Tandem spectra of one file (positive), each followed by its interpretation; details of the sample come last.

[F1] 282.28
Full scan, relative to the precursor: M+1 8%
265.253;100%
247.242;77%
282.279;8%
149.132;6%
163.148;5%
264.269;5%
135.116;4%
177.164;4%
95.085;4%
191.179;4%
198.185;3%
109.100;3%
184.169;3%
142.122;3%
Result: Tentative: FA 18:1 amide (C18H35NO, [M+H]+). (fatty acid amide). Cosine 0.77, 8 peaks. RT = 83 s Collision energy 25.
Peak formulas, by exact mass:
  95.085 C7H11+ (C11H25NO lost)
  135.116 C10H15+ (C8H21NO lost)
  149.132 C11H17+ (C7H19NO lost)
  247.242 C18H31+ (H2O + NH3 lost)
  265.253 C18H33O+ (NH3 lost)
  282.279 C18H36NO+ precursor

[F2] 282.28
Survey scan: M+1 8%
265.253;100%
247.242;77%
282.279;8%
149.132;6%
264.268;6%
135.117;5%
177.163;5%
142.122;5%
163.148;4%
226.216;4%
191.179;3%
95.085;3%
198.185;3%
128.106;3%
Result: [M+H]+ of C18H35NO. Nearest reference: FA 18:1 amide; the fit is partial. Double-bond position and branching are not determined. (fatty acid amide). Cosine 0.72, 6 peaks. RT = 89 s Collision energy 25.
Peak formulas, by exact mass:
  95.085 C7H11+ (C11H25NO lost)
  135.117 C10H15+ (C8H21NO lost)
  149.132 C11H17+ (C7H19NO lost)
  247.242 C18H31+ (H2O + NH3 lost)
  265.253 C18H33O+ (NH3 lost)
  282.279 C18H36NO+ precursor

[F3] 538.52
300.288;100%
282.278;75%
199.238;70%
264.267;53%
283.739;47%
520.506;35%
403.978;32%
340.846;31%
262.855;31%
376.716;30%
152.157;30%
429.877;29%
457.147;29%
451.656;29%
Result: Level 3: Cer 18:1;O2/16:0 | C34H67NO3 | [M+H]+. Double-bond positions are not determined. RT = 533 s Collision energy 30.
Peak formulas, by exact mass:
  264.267 C18H34N+
  282.278 C18H36NO+
  300.288 C18H38NO2+

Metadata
Species: Homo sapiens
Acquired on: Thermo LTQ XL
Study design: Lipidomic profiling of lung tissue from non-small cell lung cancer patients (adenocarcinoma and squamous cell carcinoma) to find discriminant lipids. Tumor tissue was compared with paired adjacent and distant normal tissue, with discovery and validation sets.
Method: reversed phase C18 UPLC, LTQ XL
Material: lung tissue
Run type: standard
This injection: chromatography: Reversed phase; ACQUITY UPLC BEH C18 (50 x 2.1mm,1.7um)
Data set: Tissue Lipidomic Profiling for Detection of Non-Small Cell Lung Cancer
